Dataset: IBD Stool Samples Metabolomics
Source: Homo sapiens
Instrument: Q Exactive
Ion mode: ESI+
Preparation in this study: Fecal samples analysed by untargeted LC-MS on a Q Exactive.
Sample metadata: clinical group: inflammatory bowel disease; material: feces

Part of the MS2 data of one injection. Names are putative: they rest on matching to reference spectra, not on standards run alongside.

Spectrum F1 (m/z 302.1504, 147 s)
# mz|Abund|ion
70.0654|232|
86.0965|79|
114.0552|239|
116.0708|225|
130.0655|119|
132.0811|216|C9H10N+
143.1182|158|
144.0811|167|C10H10N+
159.0918|999|C10H11N2+
160.0950|103|
170.0602|283|C11H8NO+
285.1234|541|C16H17N2O3+ loss of NH3
286.1270|98|
302.1500|92|C16H20N3O3+ (precursor)
Assignment: Level 3: C16H19N3O3 | [M+H]+ | trp-pro or isomer | NC(Cc1c[nH]c2ccccc12)C(=O)N1CCCC1C(=O)O. Compound class: Organic acids and derivatives / Carboxylic acids and derivatives.

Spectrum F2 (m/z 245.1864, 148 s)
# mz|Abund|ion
69.0702|56|C5H9+
70.0654|23|C4H8N+
72.0811|101|C4H10N+
86.0602|25|
86.0966|999|C5H12N+
87.1000|65|
124.0875|32|
132.1023|227|C6H14NO2+
245.1860|59|C12H25N2O3+ (precursor)
Assignment: Level 2: H-Leu-Ile-OH | C12H24N2O3 | [M+H]+ | CCC(C)C(NC(=O)C(N)CC(C)C)C(=O)O Isomers are not excluded. Belongs to Organic acids and derivatives / Carboxylic acids and derivatives.

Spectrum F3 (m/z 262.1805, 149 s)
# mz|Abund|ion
70.0655|48|C4H8N+
84.0810|19|C5H10N+
86.0966|16|C5H12N+
97.1015|14|C7H13+
104.0530|19|
107.0493|16|C7H7O+
116.0709|277|C5H10NO2+
117.0743|16|
120.0811|237|C8H10N+
135.0808|19|C9H11O+
140.1074|26|C8H14NO+
198.1132|14|
247.0995|22|
262.1803|999|C16H24NO2+ (precursor)
Assignment: Composition C16H24NO2+; not identified further.

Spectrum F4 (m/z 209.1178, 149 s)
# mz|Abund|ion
71.0495|162|C4H7O+
79.0545|138|C6H7+
93.0700|202|C7H9+
105.0701|134|C8H9+
107.0858|262|C8H11+
121.0651|313|C8H9O+ loss of C4H8O2
121.1014|210|C9H13+ loss of C3H4O3
131.0859|999|C10H11+ loss of C2H6O3
145.1015|354|C11H13+ loss of CH2O2 + H2O
149.0964|691|C10H13O+ loss of C2H4O2
153.0549|95|C8H9O3+ loss of C4H8
163.1119|240|C11H15O+ loss of CH2O2
191.1071|249|C12H15O2+ loss of H2O
209.1177|442|C12H17O3+ (precursor)
Assignment: Composition C12H17O3+; not identified further.

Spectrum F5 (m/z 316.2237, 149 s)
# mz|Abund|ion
70.0655|38|
86.0966|864|C5H12N+
87.0999|52|
120.0811|22|
132.1023|62|C6H14NO2+
157.1337|999|C8H17N2O+
158.1369|94|
185.1289|241|C9H17N2O2+
186.1319|21|
Assignment: Likely formula C15H29N3O4 ([M+H]+, ion C15H30N3O4+).
Chance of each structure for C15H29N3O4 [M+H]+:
0.08 Ala-Ile-Ile, CCC(C)C(NC(=O)C(NC(=O)C(C)N)C(C)CC)C(=O)O
0.06 Ala-Ile-Leu, CCC(C)C(NC(=O)C(C)N)C(=O)NC(CC(C)C)C(=O)O
0.05 Ala-Leu-Ile, CCC(C)C(NC(=O)C(CC(C)C)NC(=O)C(C)N)C(=O)O
0.03 Ala-Leu-Leu, CC(C)CC(NC(=O)C(CC(C)C)NC(=O)C(C)N)C(=O)O
0.78 none of these
